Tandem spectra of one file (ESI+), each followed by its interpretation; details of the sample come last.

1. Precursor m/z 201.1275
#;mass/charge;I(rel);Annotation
1;67.0544;3;C5H7+
2;81.0700;3;C6H9+
3;109.9909;3;
4;117.0698;16;C9H9+ loss of C5H8O
5;129.0696;10;C10H9+ loss of C4H8O
6;131.0855;46;C10H11+ loss of C4H6O
7;145.1013;30;C11H13+ loss of C3H4O
8;155.9745;5;
9;157.1012;62;C12H13+ loss of C2H4O
10;159.1171;4;C12H15+ loss of C2H2O
11;173.1331;6;C13H17+ loss of CO
12;177.9562;3;
13;183.1171;19;C14H15+ loss of H2O
14;201.1276;100;C14H17O+ (precursor)
Annotation?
Ion formula C14H17O+; adduct and structure open. Confidence 1.00. Retention time: 394 s.

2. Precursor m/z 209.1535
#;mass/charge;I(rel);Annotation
1;67.0546;73;C5H7+
2;79.0544;9;C6H7+
3;81.0701;100;C6H9+
4;93.0701;22;C7H9+
5;95.0856;97;C7H11+
6;107.0855;29;C8H11+
7;109.1013;23;C8H13+
8;117.9596;17;
9;131.0856;15;C10H11+ loss of C3H10O2
10;147.1166;9;C11H15+ loss of C2H6O2
11;149.1325;28;C11H17+ loss of C2H4O2
12;173.1326;25;C13H17+ loss of 2 H2O
13;191.1439;10;C13H19O+ loss of H2O
14;209.1534;26;C13H21O2+ (precursor)
Which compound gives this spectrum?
Ion formula C13H21O2+; adduct and structure open. Confidence 1.00. Retention time: 379 s.

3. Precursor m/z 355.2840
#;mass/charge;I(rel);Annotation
1;55.0548;26;C4H7+
2;57.0704;53;C4H9+
3;67.0547;46;C5H7+
4;69.0702;52;C5H9+
5;71.0858;57;C5H11+
6;81.0701;100;C6H9+
7;83.0858;56;C6H11+
8;85.1013;28;
9;91.0578;34;
10;95.0857;92;C7H11+
11;97.1013;52;C7H13+
12;109.1013;58;C8H13+
13;263.2374;26;
14;355.2887;61;
Best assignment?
Level 3: C21H38O4 | [M+H]+ | MG 18:2 or isomer. Retention time: 405 s.

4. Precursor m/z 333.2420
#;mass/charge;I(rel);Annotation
1;71.0860;41;C5H11+
2;81.0701;27;C6H9+
3;81.8959;23;
4;93.0697;43;C7H9+
5;129.0689;22;
6;138.1008;26;
7;150.9974;22;
8;157.1013;37;C12H13+
9;301.2167;39;C20H29O2+ loss of CH4O
10;315.2333;29;
11;333.2414;100;C21H33O3+ (precursor)
Annotation?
Likely formula C21H32O3 ([M+H]+, ion C21H33O3+). Confidence 0.95. Retention time: 390 s.
Possible structures for C21H32O3 [M+H]+ (probability): 17alpha-hydroxypregnenolone, CC(=O)C1(O)CCC2C3CC=C4CC(O)CCC4(C)C3CCC21C 41% | 21-Hydroxypregnenolone, CC12CCC(O)CC1=CCC1C2CCC2(C)C(C(=O)CO)CCC12 12% | 11alpha-Hydroxy-5beta-pregnane-3,20-dione, CC(=O)C1CCC2C3CCC4CC(=O)CCC4(C)C3C(O)CC12C 6% | 16alpha-hydroxypregnenolone, CC(=O)C1C(O)CC2C3CC=C4CC(O)CCC4(C)C3CCC21C 4% | not listed 37%

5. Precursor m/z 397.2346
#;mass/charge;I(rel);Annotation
1;56.9938;7;H2NaO2+
2;85.0283;13;C4H5O2+
3;94.9501;6;
4;119.0857;37;C9H11+
5;261.7744;6;
6;356.1553;9;
7;365.8064;8;
8;379.3144;9;
9;397.2353;100;C23H34NaO4+ (precursor)
What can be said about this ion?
Ion formula C23H34NaO4+; adduct and structure open. This ion alone may not settle the call. Confidence 0.93. Retention time: 387 s.

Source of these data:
Organism: Mus musculus
MS platform: Q Exactive
Preparation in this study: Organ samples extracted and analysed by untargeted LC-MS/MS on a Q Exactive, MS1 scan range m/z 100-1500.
Sample metadata: sex: female
Dataset: ABX 3D Mouse Plates 22-28
Tags: 3DMouse
